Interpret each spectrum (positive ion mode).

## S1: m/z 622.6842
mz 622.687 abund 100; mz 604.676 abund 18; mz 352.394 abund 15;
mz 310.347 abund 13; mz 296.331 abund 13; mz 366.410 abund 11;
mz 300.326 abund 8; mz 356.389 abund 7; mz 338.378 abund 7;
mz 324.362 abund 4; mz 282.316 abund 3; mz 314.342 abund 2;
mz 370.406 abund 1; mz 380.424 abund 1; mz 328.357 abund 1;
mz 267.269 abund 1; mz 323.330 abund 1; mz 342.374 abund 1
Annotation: Ion C42H88NO+, likely [M+H]+ of C42H87NO; structure open. Confidence 0.83. Elutes at 72.5 min.
Fragment ions: 282.316 C19H40N+; 296.331 C20H42N+; 300.326 C19H42NO+; 310.347 C21H44N+; 314.342 C20H44NO+; 324.362 C22H46N+; 328.357 C21H46NO+; 338.378 C23H48N+; 352.394 C24H50N+; 356.389 C23H50NO+; 366.410 C25H52N+; 370.406 C24H52NO+; 380.424 C26H54N+; 604.676 C42H86N+ (loss of H2O); 622.687 C42H88NO+ (precursor)

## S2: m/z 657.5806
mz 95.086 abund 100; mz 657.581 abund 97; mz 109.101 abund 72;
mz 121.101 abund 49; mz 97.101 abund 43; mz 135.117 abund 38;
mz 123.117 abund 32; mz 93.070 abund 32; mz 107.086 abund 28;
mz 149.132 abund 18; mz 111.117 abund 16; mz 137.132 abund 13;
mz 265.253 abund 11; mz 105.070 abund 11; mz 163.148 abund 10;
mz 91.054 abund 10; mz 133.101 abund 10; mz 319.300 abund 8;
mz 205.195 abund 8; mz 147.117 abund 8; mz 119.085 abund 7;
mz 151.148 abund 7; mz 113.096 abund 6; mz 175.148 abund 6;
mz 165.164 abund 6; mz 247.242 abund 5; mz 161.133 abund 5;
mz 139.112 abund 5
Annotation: Ion C43H77O4+, likely [M+H-H2O]+ of C43H78O5; structure open. Likely class: Glycerolipids. Confidence 0.91. Elutes at 72.7 min.
Fragment ions: 91.054 C7H7+; 93.070 C7H9+; 95.086 C7H11+; 97.101 C7H13+; 105.070 C8H9+; 107.086 C8H11+; 109.101 C8H13+; 111.117 C8H15+; 113.096 C7H13O+; 119.085 C9H11+; 121.101 C9H13+; 123.117 C9H15+; 133.101 C10H13+; 135.117 C10H15+; 137.132 C10H17+; 139.112 C9H15O+; 147.117 C11H15+; 149.132 C11H17+; 151.148 C11H19+; 161.133 C12H17+; 163.148 C12H19+; 165.164 C12H21+; 175.148 C13H19+; 205.195 C15H25+; 247.242 C18H31+; 265.253 C18H33O+; 319.300 C22H39O+; 657.581 C43H77O4+ (precursor)

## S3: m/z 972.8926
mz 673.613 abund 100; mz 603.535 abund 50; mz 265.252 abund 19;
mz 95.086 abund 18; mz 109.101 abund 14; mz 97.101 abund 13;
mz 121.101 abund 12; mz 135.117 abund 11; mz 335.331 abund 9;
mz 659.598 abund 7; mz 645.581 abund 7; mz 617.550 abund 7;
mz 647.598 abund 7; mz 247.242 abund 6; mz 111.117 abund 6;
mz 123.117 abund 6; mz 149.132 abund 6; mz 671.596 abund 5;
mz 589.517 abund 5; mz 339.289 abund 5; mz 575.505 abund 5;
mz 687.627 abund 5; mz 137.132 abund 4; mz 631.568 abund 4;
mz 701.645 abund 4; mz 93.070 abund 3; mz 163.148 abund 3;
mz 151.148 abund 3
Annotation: Lipid: TG 59:3 (C62H114O6, [M+NH4]+). Elutes at 72.8 min.
Fragment ions: 95.086 C7H11+; 97.101 C7H13+; 109.101 C8H13+; 111.117 C8H15+; 121.101 C9H13+; 123.117 C9H15+; 135.117 C10H15+; 137.132 C10H17+; 149.132 C11H17+; 247.242 C18H31+; 265.252 C18H33O+; 335.331 C23H43O+; 339.289 C21H39O3+; 575.505 C37H67O4+; 589.517 C38H69O4+; 603.535 C39H71O4+; 617.550 C40H73O4+; 631.568 C41H75O4+; 645.581 C42H77O4+; 647.598 C42H79O4+; 659.598 C43H79O4+; 671.596 C44H79O4+; 673.613 C44H81O4+; 687.627 C45H83O4+

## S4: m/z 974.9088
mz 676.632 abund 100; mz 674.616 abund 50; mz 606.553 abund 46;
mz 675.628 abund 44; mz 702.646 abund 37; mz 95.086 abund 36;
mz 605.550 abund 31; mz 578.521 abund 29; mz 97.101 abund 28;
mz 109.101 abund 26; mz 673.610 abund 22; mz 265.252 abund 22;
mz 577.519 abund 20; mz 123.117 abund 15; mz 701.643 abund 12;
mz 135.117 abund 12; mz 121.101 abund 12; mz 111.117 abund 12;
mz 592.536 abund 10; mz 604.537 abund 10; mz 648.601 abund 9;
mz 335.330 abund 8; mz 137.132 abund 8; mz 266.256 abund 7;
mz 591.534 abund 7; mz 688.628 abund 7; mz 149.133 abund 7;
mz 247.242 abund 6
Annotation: Level 3: TG 59:2 | C62H116O6 | [M+NH4]+. Elutes at 73.2 min.
Fragment ions: 95.086 C7H11+; 97.101 C7H13+; 109.101 C8H13+; 111.117 C8H15+; 121.101 C9H13+; 123.117 C9H15+; 135.117 C10H15+; 137.132 C10H17+; 149.133 C11H17+; 247.242 C18H31+; 265.252 C18H33O+; 335.330 C23H43O+; 577.519 C37H69O4+; 591.534 C38H71O4+; 605.550 C39H73O4+; 673.610 C44H81O4+; 675.628 C44H83O4+; 688.628 C44H82NO4+; 701.643 C46H85O4+

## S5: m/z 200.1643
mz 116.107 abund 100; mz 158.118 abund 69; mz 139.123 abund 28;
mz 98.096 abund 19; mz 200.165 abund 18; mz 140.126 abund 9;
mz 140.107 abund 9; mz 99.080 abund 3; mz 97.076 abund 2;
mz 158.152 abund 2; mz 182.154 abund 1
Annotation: Ion C11H22NO2+, likely [M+H]+ of C11H21NO2; structure open. Confidence 0.74. Elutes at 73.5 min.
Fragment ions: 98.096 C6H12N+; 116.107 C6H14NO+ (loss of C5H8O); 140.107 C8H14NO+ (loss of C3H8O); 158.118 C8H16NO2+ (loss of C3H6); 200.165 C11H22NO2+ (precursor)

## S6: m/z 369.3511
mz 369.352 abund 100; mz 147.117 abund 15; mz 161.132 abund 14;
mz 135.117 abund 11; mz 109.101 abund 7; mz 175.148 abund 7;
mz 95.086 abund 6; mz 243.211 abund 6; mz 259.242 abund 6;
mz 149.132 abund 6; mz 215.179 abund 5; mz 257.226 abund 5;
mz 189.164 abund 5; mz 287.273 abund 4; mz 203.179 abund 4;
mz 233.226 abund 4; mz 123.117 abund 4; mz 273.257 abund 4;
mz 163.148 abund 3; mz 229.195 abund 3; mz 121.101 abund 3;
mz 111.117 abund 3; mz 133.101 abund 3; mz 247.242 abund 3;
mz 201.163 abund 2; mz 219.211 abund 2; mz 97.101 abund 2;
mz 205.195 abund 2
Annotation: The ion is C27H45+. Likely class: Steroids and steroid derivatives. Confidence 1.00. Elutes at 74.5 min.
Fragment ions: 95.086 C7H11+; 97.101 C7H13+; 109.101 C8H13+; 111.117 C8H15+; 121.101 C9H13+; 123.117 C9H15+; 133.101 C10H13+; 135.117 C10H15+; 147.117 C11H15+; 149.132 C11H17+; 161.132 C12H17+; 163.148 C12H19+; 175.148 C13H19+; 189.164 C14H21+; 201.163 C15H21+; 203.179 C15H23+; 205.195 C15H25+; 215.179 C16H23+; 219.211 C16H27+; 229.195 C17H25+; 233.226 C17H29+; 243.211 C18H27+; 247.242 C18H31+; 257.226 C19H29+; 259.242 C19H31+; 273.257 C20H33+ (loss of C7H12); 287.273 C21H35+ (loss of C6H10); 369.352 C27H45+ (precursor)

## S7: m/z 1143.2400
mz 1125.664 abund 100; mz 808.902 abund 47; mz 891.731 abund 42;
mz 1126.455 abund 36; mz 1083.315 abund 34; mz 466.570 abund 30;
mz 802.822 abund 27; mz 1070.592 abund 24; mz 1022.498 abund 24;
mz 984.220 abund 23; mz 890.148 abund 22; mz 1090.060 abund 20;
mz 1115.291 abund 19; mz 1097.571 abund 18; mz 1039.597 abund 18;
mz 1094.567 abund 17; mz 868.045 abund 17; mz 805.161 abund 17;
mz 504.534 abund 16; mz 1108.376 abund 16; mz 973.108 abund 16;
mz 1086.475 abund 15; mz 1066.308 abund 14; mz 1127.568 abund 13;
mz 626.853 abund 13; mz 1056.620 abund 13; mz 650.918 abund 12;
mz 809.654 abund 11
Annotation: No annotation. Elutes at 76.7 min.

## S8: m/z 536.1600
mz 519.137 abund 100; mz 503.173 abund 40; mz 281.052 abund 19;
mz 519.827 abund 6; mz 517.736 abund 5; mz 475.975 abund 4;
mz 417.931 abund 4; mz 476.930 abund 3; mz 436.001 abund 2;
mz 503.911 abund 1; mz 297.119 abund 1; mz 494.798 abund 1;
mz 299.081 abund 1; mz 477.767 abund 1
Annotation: Unassigned. Elutes at 76.9 min.

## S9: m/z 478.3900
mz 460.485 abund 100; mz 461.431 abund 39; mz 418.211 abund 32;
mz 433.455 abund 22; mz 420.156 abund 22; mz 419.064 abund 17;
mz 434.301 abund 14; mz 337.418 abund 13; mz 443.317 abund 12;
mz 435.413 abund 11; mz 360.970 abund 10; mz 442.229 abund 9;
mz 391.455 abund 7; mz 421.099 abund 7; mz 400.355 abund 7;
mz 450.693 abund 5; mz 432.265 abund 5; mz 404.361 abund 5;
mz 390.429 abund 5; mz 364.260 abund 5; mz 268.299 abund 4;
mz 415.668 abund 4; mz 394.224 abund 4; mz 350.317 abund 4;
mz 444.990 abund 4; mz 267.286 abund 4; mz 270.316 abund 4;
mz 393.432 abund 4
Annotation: No confident match or formula. Elutes at 77.0 min.

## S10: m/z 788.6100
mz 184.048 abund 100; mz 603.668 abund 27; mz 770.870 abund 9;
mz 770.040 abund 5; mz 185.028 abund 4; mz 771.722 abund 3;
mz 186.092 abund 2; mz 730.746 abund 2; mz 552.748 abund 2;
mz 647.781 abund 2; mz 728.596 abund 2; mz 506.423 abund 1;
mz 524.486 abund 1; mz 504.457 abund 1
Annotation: Unassigned. Elutes at 77.7 min.

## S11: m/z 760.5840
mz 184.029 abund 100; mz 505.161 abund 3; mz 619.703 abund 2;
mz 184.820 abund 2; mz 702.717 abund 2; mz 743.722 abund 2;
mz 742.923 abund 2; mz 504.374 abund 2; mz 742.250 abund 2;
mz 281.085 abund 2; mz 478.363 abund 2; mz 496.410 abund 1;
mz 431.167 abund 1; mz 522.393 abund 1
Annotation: The ion is C42H83NO8P+. Likely class: Glycerophospholipids. Confidence 0.97. Elutes at 78.2 min.
Fragment ions: 184.029 C8H9O3P+•

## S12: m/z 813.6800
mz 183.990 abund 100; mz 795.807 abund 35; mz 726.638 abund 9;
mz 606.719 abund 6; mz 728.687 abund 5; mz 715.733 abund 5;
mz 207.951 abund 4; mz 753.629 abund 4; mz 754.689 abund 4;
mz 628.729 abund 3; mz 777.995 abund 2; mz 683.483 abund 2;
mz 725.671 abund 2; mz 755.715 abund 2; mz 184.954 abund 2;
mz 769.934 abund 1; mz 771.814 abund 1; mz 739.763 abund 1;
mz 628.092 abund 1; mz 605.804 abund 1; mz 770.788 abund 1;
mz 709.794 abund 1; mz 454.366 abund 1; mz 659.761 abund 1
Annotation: No confident match or formula. Elutes at 80.0 min.

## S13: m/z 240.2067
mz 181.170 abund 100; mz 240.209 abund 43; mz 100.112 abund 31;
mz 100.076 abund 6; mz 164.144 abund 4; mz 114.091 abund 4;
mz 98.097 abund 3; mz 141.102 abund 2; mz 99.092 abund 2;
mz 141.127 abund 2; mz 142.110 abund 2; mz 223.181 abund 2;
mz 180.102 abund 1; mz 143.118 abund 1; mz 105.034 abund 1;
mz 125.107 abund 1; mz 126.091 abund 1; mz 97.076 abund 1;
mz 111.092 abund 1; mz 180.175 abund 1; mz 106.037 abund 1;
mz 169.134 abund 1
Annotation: Best formula C13H25N3O as [M+H]+; not identified further. Elutes at 80.1 min.
Fragment ions: 100.076 C5H10NO+; 100.112 C6H14N+; 164.144 C11H18N+ (loss of C2H8N2O); 181.170 C11H21N2+ (loss of C2H5NO); 240.209 C13H26N3O+ (precursor)

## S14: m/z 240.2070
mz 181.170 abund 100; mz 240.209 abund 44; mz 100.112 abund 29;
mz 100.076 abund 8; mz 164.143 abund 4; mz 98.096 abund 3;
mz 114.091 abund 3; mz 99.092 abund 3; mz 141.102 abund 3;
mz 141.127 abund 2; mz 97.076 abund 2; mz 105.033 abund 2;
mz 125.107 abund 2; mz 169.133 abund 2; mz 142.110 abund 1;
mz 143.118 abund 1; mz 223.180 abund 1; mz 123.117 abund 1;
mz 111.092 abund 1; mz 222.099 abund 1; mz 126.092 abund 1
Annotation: C13H26N3O+ fits the precursor and fragments; [M+H]+ of C13H25N3O. Structure not assigned. Elutes at 81.3 min.
Fragment ions: 100.076 C5H10NO+; 100.112 C6H14N+; 181.170 C11H21N2+ (loss of C2H5NO); 240.209 C13H26N3O+ (precursor)

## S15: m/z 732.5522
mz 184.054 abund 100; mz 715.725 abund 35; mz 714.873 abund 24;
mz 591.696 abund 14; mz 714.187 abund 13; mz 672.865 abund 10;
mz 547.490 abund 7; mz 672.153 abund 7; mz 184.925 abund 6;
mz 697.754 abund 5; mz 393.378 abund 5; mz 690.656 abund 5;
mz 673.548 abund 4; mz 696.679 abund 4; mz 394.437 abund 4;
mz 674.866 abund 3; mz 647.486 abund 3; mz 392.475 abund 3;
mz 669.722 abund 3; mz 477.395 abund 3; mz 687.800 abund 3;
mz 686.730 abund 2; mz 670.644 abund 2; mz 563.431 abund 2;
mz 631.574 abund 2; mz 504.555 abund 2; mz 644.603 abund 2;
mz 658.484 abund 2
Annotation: Unassigned. Elutes at 82.7 min.

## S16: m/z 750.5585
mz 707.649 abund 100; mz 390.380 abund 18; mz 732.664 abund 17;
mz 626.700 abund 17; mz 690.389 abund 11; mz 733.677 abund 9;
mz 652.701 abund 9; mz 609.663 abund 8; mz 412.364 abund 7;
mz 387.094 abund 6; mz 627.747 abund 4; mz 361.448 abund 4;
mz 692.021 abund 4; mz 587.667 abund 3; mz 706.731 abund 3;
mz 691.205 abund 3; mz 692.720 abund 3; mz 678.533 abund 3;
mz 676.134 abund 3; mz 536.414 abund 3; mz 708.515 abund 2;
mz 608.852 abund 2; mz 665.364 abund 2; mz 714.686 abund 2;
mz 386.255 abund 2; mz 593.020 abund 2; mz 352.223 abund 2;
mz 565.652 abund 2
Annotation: Not annotated. Elutes at 82.8 min.

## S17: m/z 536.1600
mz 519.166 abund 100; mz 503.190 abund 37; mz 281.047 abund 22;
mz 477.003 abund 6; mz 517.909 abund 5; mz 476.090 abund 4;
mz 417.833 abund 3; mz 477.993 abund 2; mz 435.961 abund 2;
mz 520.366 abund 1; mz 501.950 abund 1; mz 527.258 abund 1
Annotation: No annotation. Elutes at 84.3 min.

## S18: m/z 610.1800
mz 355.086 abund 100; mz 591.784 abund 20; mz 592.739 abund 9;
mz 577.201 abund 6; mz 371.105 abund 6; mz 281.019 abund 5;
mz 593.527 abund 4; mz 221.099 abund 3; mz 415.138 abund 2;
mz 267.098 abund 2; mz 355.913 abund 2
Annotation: Unknown. Elutes at 85.6 min.

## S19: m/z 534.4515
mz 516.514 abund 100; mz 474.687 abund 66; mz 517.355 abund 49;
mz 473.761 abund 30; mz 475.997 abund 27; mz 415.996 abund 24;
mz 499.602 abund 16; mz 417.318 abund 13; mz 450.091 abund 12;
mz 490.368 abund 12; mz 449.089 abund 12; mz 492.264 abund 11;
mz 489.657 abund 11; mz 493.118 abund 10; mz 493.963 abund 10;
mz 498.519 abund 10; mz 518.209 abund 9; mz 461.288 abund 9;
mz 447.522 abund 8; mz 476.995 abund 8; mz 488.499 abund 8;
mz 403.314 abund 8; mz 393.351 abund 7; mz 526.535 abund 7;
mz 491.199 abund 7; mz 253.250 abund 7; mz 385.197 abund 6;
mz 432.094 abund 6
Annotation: No confident match or formula. Elutes at 85.9 min.

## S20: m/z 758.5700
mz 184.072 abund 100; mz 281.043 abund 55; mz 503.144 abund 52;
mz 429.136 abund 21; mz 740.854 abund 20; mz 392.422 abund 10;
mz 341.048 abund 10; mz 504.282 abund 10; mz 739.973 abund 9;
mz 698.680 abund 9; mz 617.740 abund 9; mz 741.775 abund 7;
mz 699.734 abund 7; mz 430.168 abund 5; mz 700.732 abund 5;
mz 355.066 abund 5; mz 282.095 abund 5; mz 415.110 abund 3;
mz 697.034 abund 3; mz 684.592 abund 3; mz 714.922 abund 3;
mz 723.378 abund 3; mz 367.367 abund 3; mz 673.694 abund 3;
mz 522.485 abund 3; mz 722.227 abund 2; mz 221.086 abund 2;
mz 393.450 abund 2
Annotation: [M+H]+ of PC 34:2, C42H80NO8P (rule-based lipid annotation). Only the total of carbons and double bonds is known. Elutes at 86.0 min.
Fragment ions: 184.072 C9H12O4+•

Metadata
Species: Homo sapiens
Mass spectrometer: LTQ Orbitrap Velos
Time: 12 h
Treatment: icMERS-CoV infection
Method: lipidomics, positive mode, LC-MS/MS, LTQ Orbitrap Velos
Material: primary human airway epithelial cells
Extract: MPLEx chloroform/methanol, lipid phase
Title: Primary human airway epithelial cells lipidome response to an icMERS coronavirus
